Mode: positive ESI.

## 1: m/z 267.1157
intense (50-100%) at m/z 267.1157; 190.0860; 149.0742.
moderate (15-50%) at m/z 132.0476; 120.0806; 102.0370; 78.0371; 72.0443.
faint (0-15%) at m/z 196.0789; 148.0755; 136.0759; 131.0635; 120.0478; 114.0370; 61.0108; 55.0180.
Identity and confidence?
Composition C13H19N2O2S+; not identified further. (p = 0.99). Eluted at 5.1 min.
Peak assignments: 55.0180 = C3H3O+; 61.0108 = C2H5S+; 72.0443 = C3H6NO+; 78.0371 = C2H8NS+; 102.0370 = C4H8NS+; 114.0370 = C5H8NS+; 120.0478 = C4H10NOS+; 120.0806 = C8H10N+; 131.0635 = C5H11N2S+; 132.0476 = C5H10NOS+; 136.0759 = C8H10NO+; 148.0755 = C9H10NO+; 149.0742 = C5H13N2OS+; 190.0860 = C11H12NO2+ (C2H7NS lost); 196.0789 = C10H14NOS+ (C3H5NO lost); 267.1157 = precursor

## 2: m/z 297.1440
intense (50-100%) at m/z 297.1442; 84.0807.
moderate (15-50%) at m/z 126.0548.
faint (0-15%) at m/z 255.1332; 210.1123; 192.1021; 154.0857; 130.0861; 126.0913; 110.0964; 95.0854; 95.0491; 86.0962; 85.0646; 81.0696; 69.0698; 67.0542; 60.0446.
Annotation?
Likely formula C14H20N2O5 ([M+H]+, ion C14H21N2O5+). Class: Carboxylic acids and derivatives. (p = 0.94). Eluted at 5.1 min.
Peak assignments: 60.0446 = C2H6NO+; 67.0542 = C5H7+; 69.0698 = C5H9+; 81.0696 = C6H9+; 84.0807 = C5H10N+; 85.0646 = C5H9O+; 86.0962 = C5H12N+; 95.0491 = C6H7O+; 95.0854 = C7H11+; 110.0964 = C7H12N+; 126.0548 = C6H8NO2+; 126.0913 = C7H12NO+; 130.0861 = C6H12NO2+; 154.0857 = C8H12NO2+; 192.1021 = C11H14NO2+; 210.1123 = C11H16NO3+ (C3H5NO2 lost); 255.1332 = C12H19N2O4+ (C2H2O lost); 297.1442 = precursor
Structure candidates for C14H20N2O5 [M+H]+, most likely first: 0.10 CC(=O)NC(CCCCn1cc(O)c(=O)cc1C)C(=O)O (in silico); 0.07 CC(=O)NC(CCCCn1ccc(=O)c(O)c1C)C(=O)O (in silico); 0.83 not listed

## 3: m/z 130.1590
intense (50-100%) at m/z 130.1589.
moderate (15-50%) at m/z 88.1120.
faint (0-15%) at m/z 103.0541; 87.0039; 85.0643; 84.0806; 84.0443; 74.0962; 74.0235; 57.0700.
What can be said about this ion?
Composition C8H20N+; not identified further. Class: Organonitrogen compounds. (p = 1.00). Eluted at 5.1 min.
Peak assignments: 57.0700 = C4H9+ (C4H11N lost); 74.0962 = C4H12N+ (C4H8 lost); 88.1120 = C5H14N+ (C3H6 lost); 130.1589 = precursor

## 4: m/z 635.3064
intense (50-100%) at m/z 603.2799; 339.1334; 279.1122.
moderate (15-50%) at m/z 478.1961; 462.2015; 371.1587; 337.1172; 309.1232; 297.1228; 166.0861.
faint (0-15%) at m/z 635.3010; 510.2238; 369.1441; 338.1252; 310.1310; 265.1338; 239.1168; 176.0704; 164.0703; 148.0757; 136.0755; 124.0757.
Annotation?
Likely formula C34H42N4O8 ([M+H]+, ion C34H43N4O8+). Class: Tetrapyrroles and derivatives. (p = 0.95). Eluted at 5.1 min.
Peak assignments: 124.0757 = C7H10NO+; 136.0755 = C8H10NO+; 148.0757 = C9H10NO+; 164.0703 = C9H10NO2+; 166.0861 = C9H12NO2+; 176.0704 = C10H10NO2+; 239.1168 = C15H15N2O+; 265.1338 = C17H17N2O+; 279.1122 = C17H15N2O2+; 297.1228 = C17H17N2O3+; 309.1232 = C18H17N2O3+; 310.1310 = C18H18N2O3+•; 337.1172 = C19H17N2O4+; 338.1252 = C19H18N2O4+•; 339.1334 = C19H19N2O4+; 369.1441 = C20H21N2O5+; 371.1587 = C20H23N2O5+; 462.2015 = C26H28N3O5+; 478.1961 = C26H28N3O6+; 510.2238 = C27H32N3O7+; 603.2799 = C33H39N4O7+ (CH4O lost); 635.3010 = precursor
Structure candidates for C34H42N4O8 [M+H]+, most likely first: 0.07 CCC1=C(C)C(=O)NC1Cc1[nH]c2c(c1C)C(=O)C(C(=O)OC)C2c1[nH]c(CC2NC(=O)C(CCO)=C2C)c(C)c1CCC(=O)O (in silico); 0.03 C=CC1=C(C)C(Cc2[nH]c(C3c4[nH]c(CC5NC(=O)C(C)C5CCO)c(C)c4C(=O)C3C(=O)OC)c(CCC(=O)O)c2C)NC1=O (in silico); 0.90 not listed

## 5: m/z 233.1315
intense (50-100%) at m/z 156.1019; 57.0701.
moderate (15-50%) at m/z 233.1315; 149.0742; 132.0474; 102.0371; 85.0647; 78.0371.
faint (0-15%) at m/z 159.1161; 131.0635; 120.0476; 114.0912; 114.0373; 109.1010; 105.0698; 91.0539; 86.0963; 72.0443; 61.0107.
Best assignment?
Likely formula C10H20N2O2S ([M+H]+, ion C10H21N2O2S+). Class: Carboxylic acids and derivatives. (p = 0.98). Eluted at 5.1 min.
Peak assignments: 57.0701 = C4H9+; 61.0107 = C2H5S+; 72.0443 = C3H6NO+; 78.0371 = C2H8NS+; 85.0647 = C5H9O+; 86.0963 = C5H12N+; 91.0539 = C7H7+; 102.0371 = C4H8NS+; 105.0698 = C8H9+; 109.1010 = C8H13+; 114.0373 = C5H8NS+; 114.0912 = C6H12NO+; 120.0476 = C4H10NOS+; 131.0635 = C5H11N2S+; 132.0474 = C5H10NOS+; 149.0742 = C5H13N2OS+ (C5H8O lost); 156.1019 = C8H14NO2+ (C2H7NS lost); 233.1315 = precursor
Structure candidates for C10H20N2O2S [M+H]+, most likely first: 0.15 CCC(C)C(=O)NCCC(=O)NCCS (in silico); 0.85 not listed

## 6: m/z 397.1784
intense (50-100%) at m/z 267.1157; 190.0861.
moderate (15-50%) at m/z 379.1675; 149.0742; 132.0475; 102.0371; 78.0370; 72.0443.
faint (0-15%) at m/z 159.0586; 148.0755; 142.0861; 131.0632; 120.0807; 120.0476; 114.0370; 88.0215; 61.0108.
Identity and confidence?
Likely formula C19H28N2O5S ([M+H]+, ion C19H29N2O5S+). (p = 1.00). Eluted at 5.1 min.
Peak assignments: 61.0108 = C2H5S+; 72.0443 = C3H6NO+; 78.0370 = C2H8NS+; 88.0215 = C3H6NS+; 102.0371 = C4H8NS+; 114.0370 = C5H8NS+; 120.0476 = C4H10NOS+; 120.0807 = C8H10N+; 131.0632 = C5H11N2S+; 132.0475 = C5H10NOS+; 142.0861 = C7H12NO2+; 148.0755 = C9H10NO+; 149.0742 = C5H13N2OS+; 159.0586 = C6H11N2OS+; 190.0861 = C11H12NO2+; 267.1157 = C13H19N2O2S+; 379.1675 = C19H27N2O4S+ (H2O lost)
Structure candidates for C19H28N2O5S [M+H]+, most likely first: 0.24 CC(C)(CO)C(O)C(=O)NCCC(=O)NCCSC(=O)Cc1ccccc1 (in silico); 0.76 not listed

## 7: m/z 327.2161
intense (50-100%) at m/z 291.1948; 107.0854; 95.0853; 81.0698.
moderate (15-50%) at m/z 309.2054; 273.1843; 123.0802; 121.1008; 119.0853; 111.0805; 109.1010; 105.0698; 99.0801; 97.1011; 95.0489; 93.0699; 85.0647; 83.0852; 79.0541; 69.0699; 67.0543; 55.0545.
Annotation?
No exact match. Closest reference: FA 18:2;O3 ([M+H-H2O]+ 311.2217), shifted by +15.9949 (+O). Ion formula C18H31O5+. Most simply an extra oxygen (hydroxylated or oxidized form), position undetermined. Treat the relationship as a lead only. Eluted at 5.1 min.
Peak assignments: 55.0545 = C4H7+; 67.0543 = C5H7+; 69.0699 = C5H9+; 79.0541 = C6H7+; 81.0698 = C6H9+; 83.0852 = C6H11+; 85.0647 = C5H9O+; 93.0699 = C7H9+; 95.0489 = C6H7O+; 95.0853 = C7H11+; 97.1011 = C7H13+; 99.0801 = C6H11O+; 105.0698 = C8H9+; 107.0854 = C8H11+; 109.1010 = C8H13+; 111.0805 = C7H11O+; 119.0853 = C9H11+; 121.1008 = C9H13+; 123.0802 = C8H11O+; 273.1843 = C18H25O2+ (3 H2O lost); 291.1948 = C18H27O3+ (2 H2O lost); 309.2054 = C18H29O4+ (H2O lost)

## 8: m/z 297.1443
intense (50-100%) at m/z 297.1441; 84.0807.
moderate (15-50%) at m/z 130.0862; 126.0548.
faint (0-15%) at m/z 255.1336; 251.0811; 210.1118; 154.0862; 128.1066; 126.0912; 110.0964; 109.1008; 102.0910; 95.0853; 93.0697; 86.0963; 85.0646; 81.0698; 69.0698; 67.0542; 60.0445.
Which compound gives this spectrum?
Likely formula C14H20N2O5 ([M+H]+, ion C14H21N2O5+). Class: Carboxylic acids and derivatives. (p = 0.94). Eluted at 5.1 min.
Peak assignments: 60.0445 = C2H6NO+; 67.0542 = C5H7+; 69.0698 = C5H9+; 81.0698 = C6H9+; 84.0807 = C5H10N+; 85.0646 = C5H9O+; 86.0963 = C5H12N+; 93.0697 = C7H9+; 95.0853 = C7H11+; 102.0910 = C5H12NO+; 109.1008 = C8H13+; 110.0964 = C7H12N+; 126.0548 = C6H8NO2+; 126.0912 = C7H12NO+; 128.1066 = C7H14NO+; 130.0862 = C6H12NO2+; 154.0862 = C8H12NO2+; 210.1118 = C11H16NO3+ (C3H5NO2 lost); 255.1336 = C12H19N2O4+ (C2H2O lost); 297.1441 = precursor
Structure candidates for C14H20N2O5 [M+H]+, most likely first: 0.10 CC(=O)NC(CCCCn1cc(O)c(=O)cc1C)C(=O)O (in silico); 0.07 CC(=O)NC(CCCCn1ccc(=O)c(O)c1C)C(=O)O (in silico); 0.83 not listed

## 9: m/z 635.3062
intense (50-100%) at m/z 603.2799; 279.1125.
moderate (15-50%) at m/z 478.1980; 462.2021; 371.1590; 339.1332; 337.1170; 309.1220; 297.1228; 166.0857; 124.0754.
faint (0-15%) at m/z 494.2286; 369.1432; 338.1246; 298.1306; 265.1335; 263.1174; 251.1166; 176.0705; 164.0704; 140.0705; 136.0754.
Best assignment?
Likely formula C34H42N4O8 ([M+H]+, ion C34H43N4O8+). Class: Tetrapyrroles and derivatives. (p = 0.95). Eluted at 5.2 min.
Peak assignments: 124.0754 = C7H10NO+; 136.0754 = C8H10NO+; 140.0705 = C7H10NO2+; 164.0704 = C9H10NO2+; 166.0857 = C9H12NO2+; 176.0705 = C10H10NO2+; 251.1166 = C16H15N2O+; 263.1174 = C17H15N2O+; 265.1335 = C17H17N2O+; 279.1125 = C17H15N2O2+; 297.1228 = C17H17N2O3+; 309.1220 = C18H17N2O3+; 337.1170 = C19H17N2O4+; 338.1246 = C19H18N2O4+•; 339.1332 = C19H19N2O4+; 369.1432 = C20H21N2O5+; 371.1590 = C20H23N2O5+; 462.2021 = C26H28N3O5+; 494.2286 = C27H32N3O6+; 603.2799 = C33H39N4O7+ (CH4O lost)
Structure candidates for C34H42N4O8 [M+H]+, most likely first: 0.07 CCC1=C(C)C(=O)NC1Cc1[nH]c2c(c1C)C(=O)C(C(=O)OC)C2c1[nH]c(CC2NC(=O)C(CCO)=C2C)c(C)c1CCC(=O)O (in silico); 0.03 C=CC1=C(C)C(Cc2[nH]c(C3c4[nH]c(CC5NC(=O)C(C)C5CCO)c(C)c4C(=O)C3C(=O)OC)c(CCC(=O)O)c2C)NC1=O (in silico); 0.90 not listed

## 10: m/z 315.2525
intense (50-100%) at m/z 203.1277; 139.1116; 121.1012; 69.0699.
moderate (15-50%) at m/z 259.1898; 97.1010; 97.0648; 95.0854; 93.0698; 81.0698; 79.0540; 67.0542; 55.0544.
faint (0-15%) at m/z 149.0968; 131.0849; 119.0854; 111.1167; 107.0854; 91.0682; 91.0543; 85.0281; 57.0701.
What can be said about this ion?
Level 2: Dibutyl sebacate | C18H34O4 | [M+H]+ | C(CCC)OC(=O)CCCCCCCCC(=O)OCCCC. Class: Lipids and lipid-like molecules > Fatty Acyls. Eluted at 5.2 min.
Peak assignments: 55.0544 = C4H7+; 57.0701 = C4H9+; 67.0542 = C5H7+; 69.0699 = C5H9+; 79.0540 = C6H7+; 81.0698 = C6H9+; 85.0281 = C4H5O2+; 91.0543 = C7H7+; 93.0698 = C7H9+; 95.0854 = C7H11+; 97.0648 = C6H9O+; 97.1010 = C7H13+; 107.0854 = C8H11+; 111.1167 = C8H15+; 119.0854 = C9H11+; 121.1012 = C9H13+; 131.0849 = C10H11+; 139.1116 = C9H15O+; 149.0968 = C10H13O+; 203.1277 = C10H19O4+; 259.1898 = C14H27O4+ (C4H8 lost)

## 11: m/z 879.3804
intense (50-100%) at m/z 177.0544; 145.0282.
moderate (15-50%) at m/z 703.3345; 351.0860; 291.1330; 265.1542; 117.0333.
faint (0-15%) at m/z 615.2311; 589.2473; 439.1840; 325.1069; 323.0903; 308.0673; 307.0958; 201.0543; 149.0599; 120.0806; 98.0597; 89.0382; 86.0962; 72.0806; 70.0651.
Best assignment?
Likely formula C48H54N4O12 ([M+H]+, ion C48H55N4O12+). (p = 0.95). Eluted at 5.2 min.
Peak assignments: 70.0651 = C4H8N+; 72.0806 = C4H10N+; 86.0962 = C5H12N+; 89.0382 = C7H5+; 98.0597 = C5H8NO+; 117.0333 = C8H5O+; 120.0806 = C8H10N+; 145.0282 = C9H5O2+; 149.0599 = C9H9O2+; 177.0544 = C10H9O3+; 201.0543 = C12H9O3+; 265.1542 = C14H21N2O3+; 291.1330 = C15H19N2O4+; 307.0958 = C19H15O4+; 323.0903 = C19H15O5+; 439.1840 = C24H27N2O6+; 589.2473 = C28H37N4O10+
Structure candidates for C48H54N4O12 [M+H]+, most likely first: 0.14 COc1cc(C=CC(=O)NCCCCNC(=O)C=Cc2cc(OC)c3c(c2)C(C(=O)NCCCCNC(=O)C=Cc2ccc(O)c(OC)c2)C(c2ccc(O)c(OC)c2)O3)ccc1O (in silico); 0.86 not listed

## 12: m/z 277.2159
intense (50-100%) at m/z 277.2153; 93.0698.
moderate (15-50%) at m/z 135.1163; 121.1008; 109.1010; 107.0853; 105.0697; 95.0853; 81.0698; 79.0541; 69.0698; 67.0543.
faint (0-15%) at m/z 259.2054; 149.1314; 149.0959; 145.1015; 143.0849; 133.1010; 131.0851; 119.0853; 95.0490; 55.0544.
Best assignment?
Composition C18H29O2+; not identified further. Class: Fatty Acyls. (p = 1.00). Eluted at 5.2 min.
Peak assignments: 55.0544 = C4H7+; 67.0543 = C5H7+; 69.0698 = C5H9+; 79.0541 = C6H7+; 81.0698 = C6H9+; 93.0698 = C7H9+; 95.0490 = C6H7O+; 95.0853 = C7H11+; 105.0697 = C8H9+; 107.0853 = C8H11+; 109.1010 = C8H13+; 119.0853 = C9H11+; 121.1008 = C9H13+; 131.0851 = C10H11+; 133.1010 = C10H13+; 135.1163 = C10H15+; 143.0849 = C11H11+; 145.1015 = C11H13+; 149.0959 = C10H13O+; 149.1314 = C11H17+; 259.2054 = C18H27O+ (H2O lost); 277.2153 = precursor

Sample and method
Species: Mus musculus
MS platform: Q Exactive
Preparation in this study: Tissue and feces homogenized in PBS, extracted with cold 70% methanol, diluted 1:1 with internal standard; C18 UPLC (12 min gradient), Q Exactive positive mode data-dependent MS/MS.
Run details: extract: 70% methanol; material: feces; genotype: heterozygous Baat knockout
Study: BAAT knockout mouse metabolome
Keywords: Mouse, bile acid, BAAT
MassIVE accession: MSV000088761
